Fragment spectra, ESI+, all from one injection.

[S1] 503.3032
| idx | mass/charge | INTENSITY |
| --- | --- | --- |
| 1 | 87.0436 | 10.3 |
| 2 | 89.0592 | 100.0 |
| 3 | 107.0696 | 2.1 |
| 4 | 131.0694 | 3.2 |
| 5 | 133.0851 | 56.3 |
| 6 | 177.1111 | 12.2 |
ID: undecaethylene glycol, C22H46O12, [M+H]+, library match (level 2). SMILES OCCOCCOCCOCCOCCOCCOCCOCCOCCOCCOCCO Isomers are not excluded. Elutes at 4.1 min.
Peak assignments: 87.0436 = C4H7O2+; 89.0592 = C4H9O2+ from *CCOCCO; 107.0696 = C4H11O3+ from *OCCOCCO; 131.0694 = C6H11O3+; 133.0851 = C6H13O3+ from *CCOCCOCCO; 177.1111 = C8H17O4+ from *CCOCCOCCOCCO

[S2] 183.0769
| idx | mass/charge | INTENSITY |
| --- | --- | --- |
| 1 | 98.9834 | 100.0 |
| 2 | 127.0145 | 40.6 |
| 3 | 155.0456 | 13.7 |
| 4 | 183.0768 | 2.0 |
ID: C6H15O4P, seen as [M+H]+; assigned to Triethyl phosphate, CCOP(=O)(OCC)OCC. Confidence 0.98. Elutes at 5.1 min.
Structure candidates for C6H15O4P [M+H]+, most likely first: Triethyl phosphate, CCOP(=O)(OCC)OCC 0.98; none of these 0.02
Peak assignments: 98.9834 = H4O4P+; 127.0145 = C2H8O4P+; 155.0456 = C4H12O4P+; 183.0768 = C6H16O4P+ (precursor)

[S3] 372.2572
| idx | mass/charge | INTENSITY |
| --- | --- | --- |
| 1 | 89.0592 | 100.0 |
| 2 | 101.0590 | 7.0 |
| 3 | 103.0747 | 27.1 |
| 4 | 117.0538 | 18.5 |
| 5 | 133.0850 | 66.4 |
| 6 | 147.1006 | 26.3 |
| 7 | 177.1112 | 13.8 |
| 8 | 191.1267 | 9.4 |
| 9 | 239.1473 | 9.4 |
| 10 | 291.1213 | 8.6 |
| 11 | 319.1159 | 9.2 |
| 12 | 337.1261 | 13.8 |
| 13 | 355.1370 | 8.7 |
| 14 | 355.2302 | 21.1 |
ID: C16H38NO8+; most likely C16H34O8 as [M+NH4]+. No structure assigned. Class: Organooxygen compounds. Confidence 0.98. Elutes at 4.0 min.
Peak assignments: 89.0592 = C4H9O2+; 101.0590 = C5H9O2+; 103.0747 = C5H11O2+; 117.0538 = C5H9O3+; 133.0850 = C6H13O3+; 147.1006 = C7H15O3+; 177.1112 = C8H17O4+; 191.1267 = C9H19O4+; 239.1473 = C10H23O6+; 355.2302 = C16H35O8+

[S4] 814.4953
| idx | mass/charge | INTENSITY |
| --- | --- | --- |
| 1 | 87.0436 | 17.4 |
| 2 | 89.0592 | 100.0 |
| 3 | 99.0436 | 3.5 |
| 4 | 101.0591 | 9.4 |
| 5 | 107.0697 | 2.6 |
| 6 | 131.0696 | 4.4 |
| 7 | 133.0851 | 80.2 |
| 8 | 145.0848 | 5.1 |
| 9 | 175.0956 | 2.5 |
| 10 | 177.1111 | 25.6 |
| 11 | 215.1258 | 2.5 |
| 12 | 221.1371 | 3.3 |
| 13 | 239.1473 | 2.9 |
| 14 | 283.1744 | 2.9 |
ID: C35H76NO19+; most likely C35H72O19 as [M+NH4]+. No structure assigned. Confidence 0.90. Elutes at 4.7 min.
Structure candidates for C35H72O19 [M+NH4]+, most likely first: OCCOCCOCCOCCOCCOCCOCCOCCOCCOCCOCCOCCOCCOCCOCCOCCOCC(O)CO (in silico) 0.08; OCCOCCOCCOCCOCC(COCCOCCOCCO)(COCCOCCOCCOCCO)COCCOCCOCCOCCO 0.05; none of these 0.87
Peak assignments: 87.0436 = C4H7O2+; 89.0592 = C4H9O2+; 101.0591 = C5H9O2+; 131.0696 = C6H11O3+; 133.0851 = C6H13O3+; 145.0848 = C7H13O3+; 177.1111 = C8H17O4+

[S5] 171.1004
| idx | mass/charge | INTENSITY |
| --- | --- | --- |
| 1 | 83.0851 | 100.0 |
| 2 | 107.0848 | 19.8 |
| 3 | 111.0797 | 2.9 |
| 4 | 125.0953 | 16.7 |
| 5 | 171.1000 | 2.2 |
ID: The ion is C9H15O3+. Class: Lactones. Confidence 1.00. Elutes at 4.1 min.
Peak assignments: 83.0851 = C6H11+; 107.0848 = C8H11+; 125.0953 = C8H13O+; 171.1000 = C9H15O3+ (precursor)

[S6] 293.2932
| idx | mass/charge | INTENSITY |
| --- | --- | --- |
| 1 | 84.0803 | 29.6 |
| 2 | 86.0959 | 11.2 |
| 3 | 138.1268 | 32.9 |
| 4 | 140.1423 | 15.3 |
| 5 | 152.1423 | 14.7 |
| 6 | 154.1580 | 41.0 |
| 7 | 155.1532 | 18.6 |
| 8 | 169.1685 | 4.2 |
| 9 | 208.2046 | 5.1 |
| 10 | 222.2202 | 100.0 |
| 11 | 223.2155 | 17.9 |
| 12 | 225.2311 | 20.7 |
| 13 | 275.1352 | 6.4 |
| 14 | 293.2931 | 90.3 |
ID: The ion is C19H37N2+. Confidence 1.00. Elutes at 3.7 min.
Peak assignments: 84.0803 = C5H10N+; 86.0959 = C5H12N+; 138.1268 = C9H16N+; 140.1423 = C9H18N+; 152.1423 = C10H18N+; 154.1580 = C10H20N+; 155.1532 = C9H19N2+; 169.1685 = C10H21N2+; 208.2046 = C14H26N+; 222.2202 = C15H28N+; 223.2155 = C14H27N2+; 225.2311 = C14H29N2+; 293.2931 = C19H37N2+ (precursor)

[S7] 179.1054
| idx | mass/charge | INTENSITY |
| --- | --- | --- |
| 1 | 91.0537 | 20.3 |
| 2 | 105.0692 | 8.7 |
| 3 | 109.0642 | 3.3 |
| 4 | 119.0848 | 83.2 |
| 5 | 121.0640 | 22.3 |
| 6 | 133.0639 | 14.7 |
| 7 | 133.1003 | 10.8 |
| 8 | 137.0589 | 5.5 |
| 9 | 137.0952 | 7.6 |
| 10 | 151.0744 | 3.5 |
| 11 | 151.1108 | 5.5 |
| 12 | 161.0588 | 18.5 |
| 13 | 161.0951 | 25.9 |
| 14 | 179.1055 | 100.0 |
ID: The ion is C11H15O2+. Confidence 1.00. Elutes at 5.2 min.
Peak assignments: 91.0537 = C7H7+; 105.0692 = C8H9+; 119.0848 = C9H11+; 121.0640 = C8H9O+; 133.0639 = C9H9O+; 133.1003 = C10H13+; 137.0589 = C8H9O2+; 137.0952 = C9H13O+; 151.0744 = C9H11O2+; 151.1108 = C10H15O+; 161.0951 = C11H13O+; 179.1055 = C11H15O2+ (precursor)

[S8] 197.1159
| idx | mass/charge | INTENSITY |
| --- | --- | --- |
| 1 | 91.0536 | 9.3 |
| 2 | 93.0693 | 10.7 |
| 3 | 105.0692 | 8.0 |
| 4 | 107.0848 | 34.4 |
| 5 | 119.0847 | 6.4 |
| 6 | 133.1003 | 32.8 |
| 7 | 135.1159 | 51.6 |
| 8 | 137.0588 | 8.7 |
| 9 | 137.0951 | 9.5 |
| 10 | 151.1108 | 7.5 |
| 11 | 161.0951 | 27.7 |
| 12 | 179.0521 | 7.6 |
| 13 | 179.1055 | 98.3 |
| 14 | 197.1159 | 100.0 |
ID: Putatively Loliolide (C11H16O3, [M+H]+): CC1(C)CC(O)CC2(C)OC(=O)C=C12 Regioisomers cannot be ruled out by MS2. Elutes at 4.8 min.
Peak assignments: 91.0536 = C7H7+; 93.0693 = C7H9+; 105.0692 = C8H9+; 107.0848 = C8H11+; 119.0847 = C9H11+; 133.1003 = C10H13+; 135.1159 = C10H15+; 137.0588 = C8H9O2+; 137.0951 = C9H13O+; 151.1108 = C10H15O+; 161.0951 = C11H13O+; 179.1055 = C11H15O2+; 197.1159 = C11H17O3+ (precursor)

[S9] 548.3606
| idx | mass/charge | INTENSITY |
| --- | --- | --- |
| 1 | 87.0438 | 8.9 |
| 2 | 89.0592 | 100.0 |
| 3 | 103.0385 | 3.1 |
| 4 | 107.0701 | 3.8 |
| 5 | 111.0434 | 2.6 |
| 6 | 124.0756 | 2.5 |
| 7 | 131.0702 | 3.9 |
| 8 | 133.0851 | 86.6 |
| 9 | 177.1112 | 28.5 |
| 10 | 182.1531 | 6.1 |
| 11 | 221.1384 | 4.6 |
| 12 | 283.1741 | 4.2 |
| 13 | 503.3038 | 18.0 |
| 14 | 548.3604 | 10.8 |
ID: C24H54NO12+; most likely C24H50O12 as [M+NH4]+. No structure assigned. Class: Organooxygen compounds. Confidence 0.92. Elutes at 4.1 min.
Structure candidates for C24H50O12 [M+NH4]+, most likely first: CCOCCOCCOCCOCCOCCOCCOCCOCCOCCOCCOCCO (in silico) 0.13; none of these 0.87
Peak assignments: 87.0438 = C4H7O2+; 89.0592 = C4H9O2+; 133.0851 = C6H13O3+; 177.1112 = C8H17O4+; 182.1531 = C11H20NO+; 283.1741 = C12H27O7+; 503.3038 = C22H47O12+; 548.3604 = C24H54NO12+ (precursor)

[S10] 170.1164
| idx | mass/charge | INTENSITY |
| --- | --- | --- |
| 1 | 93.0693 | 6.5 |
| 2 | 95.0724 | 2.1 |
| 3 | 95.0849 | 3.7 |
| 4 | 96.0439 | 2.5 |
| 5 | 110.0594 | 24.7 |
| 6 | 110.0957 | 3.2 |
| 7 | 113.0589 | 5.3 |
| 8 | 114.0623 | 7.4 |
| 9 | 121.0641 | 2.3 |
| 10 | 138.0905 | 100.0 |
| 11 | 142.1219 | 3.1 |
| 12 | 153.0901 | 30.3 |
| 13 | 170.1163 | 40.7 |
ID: C9H16NO2+; most likely C9H15NO2 as [M+H]+. No structure assigned. Confidence 0.86. Elutes at 5.1 min.
Peak assignments: 93.0693 = C7H9+; 110.0594 = C6H8NO+; 113.0589 = C6H9O2+; 138.0905 = C8H12NO+; 153.0901 = C9H13O2+; 170.1163 = C9H16NO2+ (precursor)

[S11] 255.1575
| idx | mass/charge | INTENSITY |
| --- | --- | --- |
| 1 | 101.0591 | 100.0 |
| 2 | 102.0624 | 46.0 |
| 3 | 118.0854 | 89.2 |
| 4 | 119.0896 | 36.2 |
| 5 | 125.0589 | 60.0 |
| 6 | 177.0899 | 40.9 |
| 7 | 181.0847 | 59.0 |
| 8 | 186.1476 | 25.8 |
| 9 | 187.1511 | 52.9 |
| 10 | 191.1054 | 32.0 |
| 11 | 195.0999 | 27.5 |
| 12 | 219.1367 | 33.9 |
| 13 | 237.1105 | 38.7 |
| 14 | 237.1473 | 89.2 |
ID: C14H23O4+; most likely C14H22O4 as [M+H]+. No structure assigned. Confidence 0.93. Elutes at 4.8 min.
Peak assignments: 101.0591 = C5H9O2+; 125.0589 = C7H9O2+; 177.0899 = C11H13O2+; 181.0847 = C10H13O3+; 191.1054 = C12H15O2+; 195.0999 = C11H15O3+; 219.1367 = C14H19O2+; 237.1473 = C14H21O3+

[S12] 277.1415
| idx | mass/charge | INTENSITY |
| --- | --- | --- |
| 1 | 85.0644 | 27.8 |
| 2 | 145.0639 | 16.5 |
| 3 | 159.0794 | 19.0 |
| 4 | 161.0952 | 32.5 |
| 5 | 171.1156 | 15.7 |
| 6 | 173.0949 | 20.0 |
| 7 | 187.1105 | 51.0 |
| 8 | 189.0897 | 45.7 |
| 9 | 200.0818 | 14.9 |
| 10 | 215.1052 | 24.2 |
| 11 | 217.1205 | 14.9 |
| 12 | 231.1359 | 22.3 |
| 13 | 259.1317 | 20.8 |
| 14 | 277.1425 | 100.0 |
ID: The ion is C16H21O4+. Confidence 1.00. Elutes at 5.2 min.
Peak assignments: 85.0644 = C5H9O+; 145.0639 = C10H9O+; 159.0794 = C11H11O+; 161.0952 = C11H13O+; 171.1156 = C13H15+; 173.0949 = C12H13O+; 187.1105 = C13H15O+; 189.0897 = C12H13O2+; 200.0818 = C13H12O2+•; 215.1052 = C14H15O2+; 217.1205 = C14H17O2+; 231.1359 = C15H19O2+; 259.1317 = C16H19O3+; 277.1425 = C16H21O4+ (precursor)

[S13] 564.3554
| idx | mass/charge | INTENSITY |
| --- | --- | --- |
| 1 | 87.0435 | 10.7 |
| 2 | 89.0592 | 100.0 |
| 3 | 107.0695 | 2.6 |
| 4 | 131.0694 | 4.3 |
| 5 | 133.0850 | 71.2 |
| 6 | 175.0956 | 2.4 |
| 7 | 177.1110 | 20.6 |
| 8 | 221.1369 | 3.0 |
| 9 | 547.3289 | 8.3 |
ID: Level 2: dodecaethylene glycol | C24H50O13 | [M+NH4]+ | OCCOCCOCCOCCOCCOCCOCCOCCOCCOCCOCCOCCO. Elutes at 4.3 min.
Peak assignments: 87.0435 = C4H7O2+; 89.0592 = C4H9O2+ from *CCOCCO; 131.0694 = C6H11O3+; 133.0850 = C6H13O3+ from *CCOCCOCCO; 175.0956 = C8H15O4+; 177.1110 = C8H17O4+ from *CCOCCOCCOCCO; 221.1369 = C10H21O5+ from *CCOCCOCCOCCOCCO; 547.3289 = C24H51O13+

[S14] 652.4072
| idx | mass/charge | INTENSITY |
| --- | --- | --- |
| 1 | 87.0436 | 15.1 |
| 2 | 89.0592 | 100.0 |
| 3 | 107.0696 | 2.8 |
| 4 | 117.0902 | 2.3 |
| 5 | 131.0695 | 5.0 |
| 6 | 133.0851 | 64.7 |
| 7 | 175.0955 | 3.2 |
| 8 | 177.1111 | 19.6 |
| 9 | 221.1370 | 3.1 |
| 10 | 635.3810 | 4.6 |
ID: [M+NH4]+ of C28H58O15. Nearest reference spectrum HO-PEG14-OH, C(COCCOCCOCCOCCOCCOCCOCCOCCO)OCCOCCOCCOCCOCCO; the fit is partial, so an isomer is as likely. Elutes at 4.6 min.
Peak assignments: 87.0436 = C4H7O2+; 89.0592 = C4H9O2+; 117.0902 = C6H13O2+; 131.0695 = C6H11O3+; 133.0851 = C6H13O3+; 175.0955 = C8H15O4+; 177.1111 = C8H17O4+; 221.1370 = C10H21O5+

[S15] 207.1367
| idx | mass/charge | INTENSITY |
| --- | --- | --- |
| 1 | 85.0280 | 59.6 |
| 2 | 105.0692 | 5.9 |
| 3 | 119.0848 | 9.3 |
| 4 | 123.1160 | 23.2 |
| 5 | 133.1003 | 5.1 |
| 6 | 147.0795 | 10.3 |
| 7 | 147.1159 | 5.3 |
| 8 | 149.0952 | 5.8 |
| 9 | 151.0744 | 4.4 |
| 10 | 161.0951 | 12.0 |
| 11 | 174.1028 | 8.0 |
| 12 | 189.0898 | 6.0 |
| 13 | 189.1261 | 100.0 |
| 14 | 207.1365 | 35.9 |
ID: The ion is C13H19O2+. Confidence 0.99. Elutes at 4.9 min.
Peak assignments: 85.0280 = C4H5O2+; 105.0692 = C8H9+; 119.0848 = C9H11+; 123.1160 = C9H15+; 133.1003 = C10H13+; 147.0795 = C10H11O+; 147.1159 = C11H15+; 149.0952 = C10H13O+; 151.0744 = C9H11O2+; 161.0951 = C11H13O+; 189.1261 = C13H17O+; 207.1365 = C13H19O2+ (precursor)

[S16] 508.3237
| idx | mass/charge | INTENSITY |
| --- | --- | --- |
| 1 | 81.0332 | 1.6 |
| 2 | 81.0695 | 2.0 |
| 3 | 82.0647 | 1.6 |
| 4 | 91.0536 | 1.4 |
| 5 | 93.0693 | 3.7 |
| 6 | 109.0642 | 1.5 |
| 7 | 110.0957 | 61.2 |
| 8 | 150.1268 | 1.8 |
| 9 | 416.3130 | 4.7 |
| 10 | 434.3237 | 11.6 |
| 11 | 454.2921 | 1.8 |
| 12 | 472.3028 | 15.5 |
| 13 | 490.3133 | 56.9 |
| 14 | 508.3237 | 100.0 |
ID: The ion is C28H46NO7+. Confidence 1.00. Elutes at 5.5 min.
Peak assignments: 93.0693 = C7H9+; 110.0957 = C7H12N+; 416.3130 = C26H42NO3+; 434.3237 = C26H44NO4+; 472.3028 = C28H42NO5+; 490.3133 = C28H44NO6+; 508.3237 = C28H46NO7+ (precursor)

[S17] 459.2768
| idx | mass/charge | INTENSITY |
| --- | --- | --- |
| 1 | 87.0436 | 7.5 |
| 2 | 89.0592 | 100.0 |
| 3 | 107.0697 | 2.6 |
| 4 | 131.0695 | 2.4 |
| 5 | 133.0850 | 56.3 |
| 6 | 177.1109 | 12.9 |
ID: C20H42O11, seen as [M+H]+; assigned to decaethylene glycol, OCCOCCOCCOCCOCCOCCOCCOCCOCCOCCO. Class: Organooxygen compounds. Confidence 0.92. Elutes at 3.9 min.
Structure candidates for C20H42O11 [M+H]+, most likely first: decaethylene glycol, OCCOCCOCCOCCOCCOCCOCCOCCOCCOCCO 0.92; none of these 0.08
Peak assignments: 87.0436 = C4H7O2+; 89.0592 = C4H9O2+ from *CCOCCO; 133.0850 = C6H13O3+ from *CCOCCOCCO; 177.1109 = C8H17O4+ from *CCOCCOCCOCCO

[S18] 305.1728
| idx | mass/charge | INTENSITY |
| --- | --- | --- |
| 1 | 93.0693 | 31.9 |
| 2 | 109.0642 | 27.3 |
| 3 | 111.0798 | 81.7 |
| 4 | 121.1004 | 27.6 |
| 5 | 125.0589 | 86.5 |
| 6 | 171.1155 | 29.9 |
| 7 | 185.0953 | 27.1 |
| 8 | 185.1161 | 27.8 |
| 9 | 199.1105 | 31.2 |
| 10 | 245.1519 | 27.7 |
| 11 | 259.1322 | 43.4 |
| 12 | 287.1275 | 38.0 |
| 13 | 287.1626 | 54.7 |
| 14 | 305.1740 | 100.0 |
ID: The ion is C18H25O4+. Confidence 0.99. Elutes at 5.4 min.
Peak assignments: 93.0693 = C7H9+; 109.0642 = C7H9O+; 111.0798 = C7H11O+; 121.1004 = C9H13+; 125.0589 = C7H9O2+; 171.1155 = C13H15+; 185.0953 = C13H13O+; 185.1161 = C10H17O3+; 199.1105 = C14H15O+; 245.1519 = C16H21O2+; 287.1626 = C18H23O3+; 305.1740 = C18H25O4+ (precursor)

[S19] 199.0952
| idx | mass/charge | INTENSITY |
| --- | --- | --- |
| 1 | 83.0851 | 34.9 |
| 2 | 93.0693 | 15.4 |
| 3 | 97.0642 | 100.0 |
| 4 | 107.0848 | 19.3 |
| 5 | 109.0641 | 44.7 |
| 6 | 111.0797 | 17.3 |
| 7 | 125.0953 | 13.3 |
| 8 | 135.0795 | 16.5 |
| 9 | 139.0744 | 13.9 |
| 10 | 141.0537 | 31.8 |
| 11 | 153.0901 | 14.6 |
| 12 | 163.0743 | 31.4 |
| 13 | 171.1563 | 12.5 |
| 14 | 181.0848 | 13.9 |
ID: The ion is C10H15O4+. Confidence 1.00. Elutes at 4.5 min.
Peak assignments: 83.0851 = C6H11+; 93.0693 = C7H9+; 97.0642 = C6H9O+; 107.0848 = C8H11+; 109.0641 = C7H9O+; 111.0797 = C7H11O+; 125.0953 = C8H13O+; 135.0795 = C9H11O+; 139.0744 = C8H11O2+; 141.0537 = C7H9O3+; 153.0901 = C9H13O2+; 163.0743 = C10H11O2+; 181.0848 = C10H13O3+

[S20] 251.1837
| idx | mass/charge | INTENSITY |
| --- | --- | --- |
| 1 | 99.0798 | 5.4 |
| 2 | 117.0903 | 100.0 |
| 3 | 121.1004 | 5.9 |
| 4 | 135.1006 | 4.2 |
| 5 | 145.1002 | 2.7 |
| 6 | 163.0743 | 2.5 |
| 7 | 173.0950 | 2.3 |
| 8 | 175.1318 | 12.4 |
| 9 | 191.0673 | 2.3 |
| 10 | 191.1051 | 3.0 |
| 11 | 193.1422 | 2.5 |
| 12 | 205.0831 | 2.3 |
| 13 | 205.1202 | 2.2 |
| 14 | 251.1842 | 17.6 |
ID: C12H27O5+; most likely C12H26O5 as [M+H]+. No structure assigned. Confidence 0.99. Elutes at 4.3 min.
Peak assignments: 99.0798 = C6H11O+; 117.0903 = C6H13O2+; 121.1004 = C9H13+; 135.1006 = C6H15O3+; 175.1318 = C9H19O3+; 251.1842 = C12H27O5+ (precursor)

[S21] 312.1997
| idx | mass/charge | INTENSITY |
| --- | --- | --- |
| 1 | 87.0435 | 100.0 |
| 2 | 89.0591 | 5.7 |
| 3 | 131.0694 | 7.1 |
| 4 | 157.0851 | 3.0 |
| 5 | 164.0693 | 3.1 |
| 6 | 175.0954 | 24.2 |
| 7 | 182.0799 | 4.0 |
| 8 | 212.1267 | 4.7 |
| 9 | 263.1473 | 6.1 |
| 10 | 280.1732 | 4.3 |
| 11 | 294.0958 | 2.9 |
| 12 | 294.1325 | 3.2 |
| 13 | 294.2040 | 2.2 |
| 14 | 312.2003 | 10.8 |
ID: C13H30NO7+; most likely C13H26O7 as [M+NH4]+. No structure assigned. Class: Organooxygen compounds. Confidence 0.97. Elutes at 3.8 min.
Structure candidates for C13H26O7 [M+NH4]+, most likely first: COCCOCCOCCOCCOCCOC(C)=O 0.18; 2-methoxy-1,4,7,10,13,16-hexaoxacyclooctadecane, COC1COCCOCCOCCOCCOCCO1 0.07; COCCOCCOCCOCCOCCOCC=O 0.03; none of these 0.72
Peak assignments: 87.0435 = C4H7O2+; 89.0591 = C4H9O2+; 131.0694 = C6H11O3+; 212.1267 = C11H18NO3+; 263.1473 = C12H23O6+; 280.1732 = C12H26NO6+; 312.2003 = C13H30NO7+ (precursor)

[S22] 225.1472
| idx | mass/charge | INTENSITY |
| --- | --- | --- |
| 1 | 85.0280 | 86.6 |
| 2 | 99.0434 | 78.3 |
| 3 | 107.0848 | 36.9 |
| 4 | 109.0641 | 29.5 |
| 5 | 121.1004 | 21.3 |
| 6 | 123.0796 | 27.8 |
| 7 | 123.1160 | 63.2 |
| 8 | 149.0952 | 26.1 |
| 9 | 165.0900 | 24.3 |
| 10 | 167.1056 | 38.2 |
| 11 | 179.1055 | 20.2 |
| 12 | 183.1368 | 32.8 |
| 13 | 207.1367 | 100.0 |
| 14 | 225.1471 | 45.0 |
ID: The ion is C13H21O3+. Confidence 1.00. Elutes at 5.0 min.
Peak assignments: 85.0280 = C4H5O2+; 99.0434 = C5H7O2+; 107.0848 = C8H11+; 109.0641 = C7H9O+; 121.1004 = C9H13+; 123.0796 = C8H11O+; 123.1160 = C9H15+; 149.0952 = C10H13O+; 165.0900 = C10H13O2+; 167.1056 = C10H15O2+; 179.1055 = C11H15O2+; 183.1368 = C11H19O2+; 207.1367 = C13H19O2+; 225.1471 = C13H21O3+ (precursor)

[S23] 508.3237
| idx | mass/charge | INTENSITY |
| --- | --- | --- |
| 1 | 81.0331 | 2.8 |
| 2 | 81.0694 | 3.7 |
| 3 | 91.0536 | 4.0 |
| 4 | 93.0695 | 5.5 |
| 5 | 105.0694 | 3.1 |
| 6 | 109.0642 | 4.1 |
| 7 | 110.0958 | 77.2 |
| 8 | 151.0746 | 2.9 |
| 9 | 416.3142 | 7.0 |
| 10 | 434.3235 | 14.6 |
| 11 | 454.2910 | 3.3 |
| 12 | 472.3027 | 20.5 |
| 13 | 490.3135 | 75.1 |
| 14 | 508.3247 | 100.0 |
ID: The ion is C28H46NO7+. Confidence 1.00. Elutes at 5.0 min.
Peak assignments: 81.0694 = C6H9+; 91.0536 = C7H7+; 93.0695 = C7H9+; 109.0642 = C7H9O+; 110.0958 = C7H12N+; 416.3142 = C26H42NO3+; 434.3235 = C26H44NO4+; 454.2910 = C28H40NO4+; 472.3027 = C28H42NO5+; 490.3135 = C28H44NO6+; 508.3247 = C28H46NO7+ (precursor)

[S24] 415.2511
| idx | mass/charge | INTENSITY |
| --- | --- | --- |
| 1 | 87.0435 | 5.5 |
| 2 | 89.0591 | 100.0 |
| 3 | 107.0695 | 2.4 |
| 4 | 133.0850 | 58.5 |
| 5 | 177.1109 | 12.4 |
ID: [M+H]+ of C18H38O10. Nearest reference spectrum Nonaethylene glycol, OCCOCCOCCOCCOCCOCCOCCOCCOCCO; the fit is partial, so an isomer is as likely. Elutes at 3.7 min.
Peak assignments: 87.0435 = C4H7O2+; 89.0591 = C4H9O2+; 107.0695 = C4H11O3+; 133.0850 = C6H13O3+; 177.1109 = C8H17O4+

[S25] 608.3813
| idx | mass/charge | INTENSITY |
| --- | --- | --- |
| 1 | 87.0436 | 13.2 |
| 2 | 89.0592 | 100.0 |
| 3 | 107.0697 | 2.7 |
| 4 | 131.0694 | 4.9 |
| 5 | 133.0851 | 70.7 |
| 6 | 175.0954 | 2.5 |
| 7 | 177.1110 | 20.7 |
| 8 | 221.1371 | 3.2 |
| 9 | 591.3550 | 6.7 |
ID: C26H54O14, [M+NH4]+: HO-PEG13-OH or an isomer (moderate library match). OCCOCCOCCOCCOCCOCCOCCOCCOCCOCCOCCOCCOCCO. Elutes at 4.4 min.
Peak assignments: 87.0436 = C4H7O2+; 89.0592 = C4H9O2+; 133.0851 = C6H13O3+; 177.1110 = C8H17O4+; 221.1371 = C10H21O5+; 591.3550 = C26H55O14+

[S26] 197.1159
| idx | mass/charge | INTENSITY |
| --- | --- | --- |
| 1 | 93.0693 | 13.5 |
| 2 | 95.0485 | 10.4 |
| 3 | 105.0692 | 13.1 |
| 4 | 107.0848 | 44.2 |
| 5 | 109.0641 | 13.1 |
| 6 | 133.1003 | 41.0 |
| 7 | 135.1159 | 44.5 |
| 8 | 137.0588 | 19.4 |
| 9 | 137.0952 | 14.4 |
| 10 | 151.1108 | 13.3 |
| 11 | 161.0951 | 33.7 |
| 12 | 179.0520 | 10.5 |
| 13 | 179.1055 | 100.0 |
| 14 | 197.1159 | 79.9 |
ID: Neutral formula C11H16O3 ([M+H]+); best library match Loliolide, SMILES C1=C2C(C)(C)CC(O)CC2(C)OC1=O. Elutes at 4.4 min.
Peak assignments: 93.0693 = C7H9+; 95.0485 = C6H7O+; 105.0692 = C8H9+; 107.0848 = C8H11+; 109.0641 = C7H9O+; 133.1003 = C10H13+; 135.1159 = C10H15+; 137.0588 = C8H9O2+; 137.0952 = C9H13O+; 151.1108 = C10H15O+; 161.0951 = C11H13O+; 179.1055 = C11H15O2+; 197.1159 = C11H17O3+ (precursor)

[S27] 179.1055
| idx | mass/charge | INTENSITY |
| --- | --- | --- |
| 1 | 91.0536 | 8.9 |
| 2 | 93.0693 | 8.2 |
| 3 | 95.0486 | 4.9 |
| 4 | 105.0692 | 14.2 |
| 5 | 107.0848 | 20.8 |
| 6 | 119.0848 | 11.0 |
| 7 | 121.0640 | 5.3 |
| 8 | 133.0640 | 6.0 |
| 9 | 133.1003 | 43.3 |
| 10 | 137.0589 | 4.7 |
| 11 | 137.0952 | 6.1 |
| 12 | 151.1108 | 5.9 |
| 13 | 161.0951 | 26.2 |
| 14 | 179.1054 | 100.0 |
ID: The ion is C11H15O2+. Confidence 1.00. Elutes at 4.7 min.
Peak assignments: 91.0536 = C7H7+; 93.0693 = C7H9+; 95.0486 = C6H7O+; 105.0692 = C8H9+; 107.0848 = C8H11+; 119.0848 = C9H11+; 121.0640 = C8H9O+; 133.0640 = C9H9O+; 133.1003 = C10H13+; 137.0589 = C8H9O2+; 137.0952 = C9H13O+; 151.1108 = C10H15O+; 161.0951 = C11H13O+; 179.1054 = C11H15O2+ (precursor)

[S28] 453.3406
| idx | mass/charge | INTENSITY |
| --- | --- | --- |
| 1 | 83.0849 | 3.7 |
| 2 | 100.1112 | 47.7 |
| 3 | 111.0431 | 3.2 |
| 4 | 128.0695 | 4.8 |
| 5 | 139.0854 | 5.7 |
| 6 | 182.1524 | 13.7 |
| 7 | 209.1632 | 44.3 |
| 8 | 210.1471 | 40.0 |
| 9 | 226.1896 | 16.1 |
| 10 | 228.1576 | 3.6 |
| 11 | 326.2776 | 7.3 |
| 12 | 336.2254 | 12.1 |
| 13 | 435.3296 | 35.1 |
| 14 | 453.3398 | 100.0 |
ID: The ion is C24H45N4O4+. Class: Lactams. Confidence 1.00. Elutes at 4.4 min.
Peak assignments: 83.0849 = C6H11+; 100.1112 = C6H14N+; 111.0431 = C6H7O2+; 128.0695 = C6H10NO2+; 139.0854 = C7H11N2O+; 182.1524 = C11H20NO+; 209.1632 = C12H21N2O+; 210.1471 = C12H20NO2+; 226.1896 = C12H24N3O+; 228.1576 = C12H22NO3+; 326.2776 = C18H36N3O2+; 336.2254 = C18H30N3O3+; 435.3296 = C24H43N4O3+; 453.3398 = C24H45N4O4+ (precursor)

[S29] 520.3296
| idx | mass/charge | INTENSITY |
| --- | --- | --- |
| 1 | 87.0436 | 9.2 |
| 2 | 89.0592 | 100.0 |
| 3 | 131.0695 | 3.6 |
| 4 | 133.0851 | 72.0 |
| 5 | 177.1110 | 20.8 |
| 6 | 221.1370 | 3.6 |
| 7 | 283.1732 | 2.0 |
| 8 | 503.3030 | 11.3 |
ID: Putatively undecaethylene glycol (C22H46O12, [M+NH4]+): OCCOCCOCCOCCOCCOCCOCCOCCOCCOCCOCCO. Elutes at 4.1 min.
Peak assignments: 87.0436 = C4H7O2+; 89.0592 = C4H9O2+ from *CCOCCO; 131.0695 = C6H11O3+; 133.0851 = C6H13O3+ from *CCOCCOCCO; 177.1110 = C8H17O4+ from *CCOCCOCCOCCO; 221.1370 = C10H21O5+ from *CCOCCOCCOCCOCCO; 503.3030 = C22H47O12+

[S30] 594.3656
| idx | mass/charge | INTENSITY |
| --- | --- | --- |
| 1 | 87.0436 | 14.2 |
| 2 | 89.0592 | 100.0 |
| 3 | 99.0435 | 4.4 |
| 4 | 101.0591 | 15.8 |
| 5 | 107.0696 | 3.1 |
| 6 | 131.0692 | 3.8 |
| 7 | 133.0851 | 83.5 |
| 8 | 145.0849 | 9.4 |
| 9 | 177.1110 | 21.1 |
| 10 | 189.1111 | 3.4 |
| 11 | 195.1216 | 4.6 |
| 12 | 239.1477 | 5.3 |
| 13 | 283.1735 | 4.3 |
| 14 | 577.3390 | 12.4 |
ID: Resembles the [M+NH4]+ spectrum of dodecaethylene glycol (OCCOCCOCCOCCOCCOCCOCCOCCOCCOCCOCCOCCO, m/z 564.3590); the precursor differs by +CH2O. So [M+NH4]+ of C25H52O14. The link is tentative. Elutes at 4.1 min.
Peak assignments: 87.0436 = C4H7O2+; 89.0592 = C4H9O2+; 131.0692 = C6H11O3+; 133.0851 = C6H13O3+; 177.1110 = C8H17O4+; 577.3390 = C25H53O14+

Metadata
Source given for the study: environmental samples
Instrument: Q Exactive
Study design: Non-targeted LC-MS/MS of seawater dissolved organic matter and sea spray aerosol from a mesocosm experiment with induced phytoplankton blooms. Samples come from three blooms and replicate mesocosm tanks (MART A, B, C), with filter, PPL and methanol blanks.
Bloom: 3
Material: seawater dissolved organic matter
Setting: BEAST 2018 mesocosm experiment
Extract: PPL solid-phase extraction
Project: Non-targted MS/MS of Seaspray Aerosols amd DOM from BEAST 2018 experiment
